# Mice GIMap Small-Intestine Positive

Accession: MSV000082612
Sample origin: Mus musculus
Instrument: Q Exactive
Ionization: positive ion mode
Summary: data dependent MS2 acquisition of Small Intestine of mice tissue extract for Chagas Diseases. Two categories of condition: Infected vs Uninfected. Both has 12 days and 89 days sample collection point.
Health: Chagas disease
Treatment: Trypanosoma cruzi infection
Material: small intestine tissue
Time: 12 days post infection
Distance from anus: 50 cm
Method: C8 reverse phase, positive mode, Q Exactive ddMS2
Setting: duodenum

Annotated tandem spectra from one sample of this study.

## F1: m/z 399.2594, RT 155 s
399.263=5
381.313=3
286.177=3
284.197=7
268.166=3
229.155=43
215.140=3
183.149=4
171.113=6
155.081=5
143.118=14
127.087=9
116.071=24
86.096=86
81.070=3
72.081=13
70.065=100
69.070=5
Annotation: Ion C19H35N4O5+, likely [M+H]+ of C19H34N4O5; structure open. Class: Polypeptides. Confidence 0.99.
Structure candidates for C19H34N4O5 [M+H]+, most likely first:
- CCC(C)C(NC(=O)CN)C(=O)NC(C(=O)N1CCCC1C(=O)O)C(C)CC (in silico) 0.07
- CCC(C)C(NC(=O)CN)C(=O)NC(CC(C)C)C(=O)N1CCCC1C(=O)O (in silico) 0.06
- other 0.87
Peak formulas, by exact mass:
- 69.070 C5H9+
- 70.065 C4H8N+
- 72.081 C4H10N+
- 86.096 C5H12N+
- 116.071 C5H10NO2+
- 127.087 C6H11N2O+
- 143.118 C7H15N2O+
- 155.081 C7H11N2O2+
- 171.113 C8H15N2O2+
- 183.149 C10H19N2O+
- 229.155 C11H21N2O3+
- 284.197 C14H26N3O3+
- 399.263 precursor

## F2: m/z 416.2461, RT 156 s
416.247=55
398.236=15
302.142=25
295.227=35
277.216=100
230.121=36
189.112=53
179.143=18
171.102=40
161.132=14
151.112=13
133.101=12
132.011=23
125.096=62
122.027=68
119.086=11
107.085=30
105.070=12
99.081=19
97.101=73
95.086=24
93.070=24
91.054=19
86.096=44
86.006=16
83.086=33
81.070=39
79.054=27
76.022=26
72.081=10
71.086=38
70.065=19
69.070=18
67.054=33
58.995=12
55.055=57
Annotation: Best ion formula, uncertain: C21H38NO5S+. Confidence 0.71.
Structure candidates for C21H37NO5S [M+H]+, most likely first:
- CCCCCC=CC(CC(=O)CCCCCCCC(=O)O)SCC(N)C(=O)O (in silico) 0.15
- other 0.85
Peak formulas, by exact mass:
- 55.055 C4H7+
- 58.995 C2H3S+
- 67.054 C5H7+
- 69.070 C5H9+
- 70.065 C4H8N+
- 71.086 C5H11+
- 72.081 C4H10N+
- 76.022 C2H6NS+
- 79.054 C6H7+
- 81.070 C6H9+
- 83.086 C6H11+
- 86.006 C3H4NS+
- 86.096 C5H12N+
- 91.054 C7H7+
- 93.070 C7H9+
- 95.086 C7H11+
- 97.101 C7H13+
- 99.081 C6H11O+
- 105.070 C8H9+
- 107.085 C8H11+
- 119.086 C9H11+
- 122.027 C3H8NO2S+
- 125.096 C8H13O+
- 132.011 C4H6NO2S+
- 133.101 C10H13+
- 151.112 C10H15O+
- 161.132 C12H17+
- 171.102 C9H15O3+
- 179.143 C12H19O+
- 189.112 C9H17O4+
- 230.121 C11H20NO2S+
- 277.216 C18H29O2+
- 295.227 C18H31O3+
- 302.142 C14H24NO4S+
- 398.236 C21H36NO4S+
- 416.247 precursor

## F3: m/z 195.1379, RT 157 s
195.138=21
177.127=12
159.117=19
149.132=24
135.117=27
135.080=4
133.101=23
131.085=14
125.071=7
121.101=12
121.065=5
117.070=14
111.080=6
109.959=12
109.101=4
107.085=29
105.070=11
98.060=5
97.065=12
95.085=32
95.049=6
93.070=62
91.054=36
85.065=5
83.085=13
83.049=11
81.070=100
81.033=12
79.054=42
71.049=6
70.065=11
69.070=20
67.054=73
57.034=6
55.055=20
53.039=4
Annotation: Level 4: C12H19O2+.
Peak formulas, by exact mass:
- 55.055 C4H7+
- 57.034 C3H5O+
- 67.054 C5H7+
- 69.070 C5H9+
- 71.049 C4H7O+
- 79.054 C6H7+
- 81.033 C5H5O+
- 81.070 C6H9+
- 83.049 C5H7O+
- 83.085 C6H11+
- 85.065 C5H9O+
- 91.054 C7H7+
- 93.070 C7H9+
- 95.049 C6H7O+
- 95.085 C7H11+
- 97.065 C6H9O+
- 105.070 C8H9+
- 107.085 C8H11+
- 111.080 C7H11O+
- 117.070 C9H9+
- 121.065 C8H9O+
- 121.101 C9H13+
- 131.085 C10H11+
- 133.101 C10H13+
- 135.080 C9H11O+
- 135.117 C10H15+
- 149.132 C11H17+
- 159.117 C12H15+
- 177.127 C12H17O+
- 195.138 precursor

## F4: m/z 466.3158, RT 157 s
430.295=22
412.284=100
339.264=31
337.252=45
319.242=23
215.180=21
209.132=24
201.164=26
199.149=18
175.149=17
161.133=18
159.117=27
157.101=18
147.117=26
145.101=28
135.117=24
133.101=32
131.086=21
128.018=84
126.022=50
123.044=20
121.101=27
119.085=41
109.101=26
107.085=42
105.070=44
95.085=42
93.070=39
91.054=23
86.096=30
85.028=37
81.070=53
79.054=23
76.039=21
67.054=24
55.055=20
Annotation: glycocholic acid, CC(CCC(=O)NCC(=O)O)C1CCC2C3C(O)CC4CC(O)CCC4(C)C3CC(O)C12C or a close isomer (C26H43NO6, [M+H]+). Class: Steroids and steroid derivatives. Confidence 0.96.
Structure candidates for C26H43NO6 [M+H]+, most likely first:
- glycocholic acid, CC(CCC(=O)NCC(=O)O)C1CCC2C3C(O)CC4CC(O)CCC4(C)C3CC(O)C12C 0.12
- CC(CCC(=O)NCC(=O)O)C1CCC2C3(O)CCC4CC(O)CCC4(C)C3CC(O)C12C 0.05
- other 0.83
Peak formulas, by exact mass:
- 55.055 C4H7+
- 67.054 C5H7+
- 76.039 C2H6NO2+
- 79.054 C6H7+
- 81.070 C6H9+
- 85.028 C4H5O2+
- 86.096 C5H12N+
- 91.054 C7H7+
- 93.070 C7H9+
- 95.085 C7H11+
- 105.070 C8H9+
- 107.085 C8H11+
- 109.101 C8H13+
- 119.085 C9H11+
- 121.101 C9H13+
- 123.044 C7H7O2+
- 131.086 C10H11+
- 133.101 C10H13+
- 135.117 C10H15+
- 145.101 C11H13+
- 147.117 C11H15+
- 157.101 C12H13+
- 159.117 C12H15+
- 161.133 C12H17+
- 175.149 C13H19+
- 199.149 C15H19+
- 201.164 C15H21+
- 209.132 C16H17+
- 215.180 C16H23+
- 319.242 C24H31+
- 337.252 C24H33O+
- 412.284 C26H38NO3+
- 430.295 C26H40NO4+

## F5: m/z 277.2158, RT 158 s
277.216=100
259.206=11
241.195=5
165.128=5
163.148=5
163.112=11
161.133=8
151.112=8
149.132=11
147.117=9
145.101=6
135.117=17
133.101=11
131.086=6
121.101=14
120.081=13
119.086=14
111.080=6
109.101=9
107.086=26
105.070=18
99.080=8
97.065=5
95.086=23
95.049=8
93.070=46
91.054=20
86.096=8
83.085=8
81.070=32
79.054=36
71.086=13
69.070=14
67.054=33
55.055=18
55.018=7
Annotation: Precursor ion composition C18H29O2+; no structure assigned. May be an in-source fragment of F2.
Peak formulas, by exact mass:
- 55.018 C3H3O+
- 55.055 C4H7+
- 67.054 C5H7+
- 69.070 C5H9+
- 71.086 C5H11+
- 79.054 C6H7+
- 81.070 C6H9+
- 83.085 C6H11+
- 91.054 C7H7+
- 93.070 C7H9+
- 95.049 C6H7O+
- 95.086 C7H11+
- 97.065 C6H9O+
- 99.080 C6H11O+
- 105.070 C8H9+
- 107.086 C8H11+
- 109.101 C8H13+
- 111.080 C7H11O+
- 119.086 C9H11+
- 121.101 C9H13+
- 131.086 C10H11+
- 133.101 C10H13+
- 135.117 C10H15+
- 145.101 C11H13+
- 147.117 C11H15+
- 149.132 C11H17+
- 151.112 C10H15O+
- 161.133 C12H17+
- 163.112 C11H15O+
- 163.148 C12H19+
- 165.128 C11H17O+
- 241.195 C18H25+
- 259.206 C18H27O+
- 277.216 precursor

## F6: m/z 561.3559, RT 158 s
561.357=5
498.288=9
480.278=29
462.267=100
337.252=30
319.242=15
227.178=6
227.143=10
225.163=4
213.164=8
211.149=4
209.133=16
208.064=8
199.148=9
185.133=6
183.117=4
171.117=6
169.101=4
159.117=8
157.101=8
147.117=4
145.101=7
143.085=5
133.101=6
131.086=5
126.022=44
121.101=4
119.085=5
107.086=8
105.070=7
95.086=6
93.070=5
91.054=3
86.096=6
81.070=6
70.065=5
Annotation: Level 3: related to the [M+NH4]+ ion of Taurocholic acid, CC(CCC(=O)NCCS(=O)(=O)O)C1CCC2C3C(O)CC4CC(O)CCC4(C)C3CC(O)C12C, with +C2H4 (+28.0313 Da). 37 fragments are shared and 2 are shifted. That gives C28H49NO7S ([M+NH4]+). The scaffold is a hypothesis.
Peak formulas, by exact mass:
- 81.070 C6H9+
- 91.054 C7H7+
- 93.070 C7H9+
- 95.086 C7H11+
- 105.070 C8H9+
- 107.086 C8H11+
- 119.085 C9H11+
- 121.101 C9H13+
- 126.022 C2H8NO3S+
- 131.086 C10H11+
- 133.101 C10H13+
- 143.085 C11H11+
- 145.101 C11H13+
- 147.117 C11H15+
- 157.101 C12H13+
- 159.117 C12H15+
- 169.101 C13H13+
- 171.117 C13H15+
- 183.117 C14H15+
- 185.133 C14H17+
- 199.148 C15H19+
- 208.064 C7H14NO4S+
- 211.149 C16H19+
- 213.164 C16H21+
- 225.163 C17H21+
- 227.143 C16H19O+
- 319.242 C16H35N2O2S+
- 337.252 C16H37N2O3S+
- 462.267 C26H40NO4S+
- 480.278 C26H42NO5S+
- 498.288 C26H44NO6S+
- 561.357 precursor

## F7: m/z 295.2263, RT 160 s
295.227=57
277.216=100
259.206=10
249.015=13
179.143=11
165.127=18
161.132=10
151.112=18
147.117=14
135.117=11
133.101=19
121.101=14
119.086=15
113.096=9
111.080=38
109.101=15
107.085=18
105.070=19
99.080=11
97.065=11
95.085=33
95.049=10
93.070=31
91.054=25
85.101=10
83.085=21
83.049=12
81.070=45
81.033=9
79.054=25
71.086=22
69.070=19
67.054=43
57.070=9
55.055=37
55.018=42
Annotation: The ion is C18H31O3+. Confidence 1.00.
Peak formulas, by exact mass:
- 55.018 C3H3O+
- 55.055 C4H7+
- 57.070 C4H9+
- 67.054 C5H7+
- 69.070 C5H9+
- 71.086 C5H11+
- 79.054 C6H7+
- 81.033 C5H5O+
- 81.070 C6H9+
- 83.049 C5H7O+
- 83.085 C6H11+
- 85.101 C6H13+
- 91.054 C7H7+
- 93.070 C7H9+
- 95.049 C6H7O+
- 95.085 C7H11+
- 97.065 C6H9O+
- 99.080 C6H11O+
- 105.070 C8H9+
- 107.085 C8H11+
- 109.101 C8H13+
- 111.080 C7H11O+
- 113.096 C7H13O+
- 119.086 C9H11+
- 121.101 C9H13+
- 133.101 C10H13+
- 135.117 C10H15+
- 147.117 C11H15+
- 151.112 C10H15O+
- 161.132 C12H17+
- 165.127 C11H17O+
- 179.143 C12H19O+
- 259.206 C18H27O+
- 277.216 C18H29O2+
- 295.227 precursor

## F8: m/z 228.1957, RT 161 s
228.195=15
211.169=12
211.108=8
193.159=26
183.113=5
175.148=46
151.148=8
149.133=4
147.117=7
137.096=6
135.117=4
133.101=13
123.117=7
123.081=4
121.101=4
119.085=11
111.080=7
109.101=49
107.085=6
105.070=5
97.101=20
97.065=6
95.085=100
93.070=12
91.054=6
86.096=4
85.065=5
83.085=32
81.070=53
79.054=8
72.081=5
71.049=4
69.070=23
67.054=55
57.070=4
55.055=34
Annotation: Best ion formula, uncertain: C13H26NO2+. Confidence 0.88.
Peak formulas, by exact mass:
- 55.055 C4H7+
- 67.054 C5H7+
- 69.070 C5H9+
- 72.081 C4H10N+
- 79.054 C6H7+
- 81.070 C6H9+
- 83.085 C6H11+
- 85.065 C5H9O+
- 86.096 C5H12N+
- 91.054 C7H7+
- 93.070 C7H9+
- 95.085 C7H11+
- 97.065 C6H9O+
- 97.101 C7H13+
- 105.070 C8H9+
- 107.085 C8H11+
- 109.101 C8H13+
- 111.080 C7H11O+
- 119.085 C9H11+
- 121.101 C9H13+
- 123.117 C9H15+
- 133.101 C10H13+
- 135.117 C10H15+
- 147.117 C11H15+
- 149.133 C11H17+
- 151.148 C11H19+
- 175.148 C13H19+
- 193.159 C13H21O+
- 211.169 C13H23O2+
- 228.195 precursor
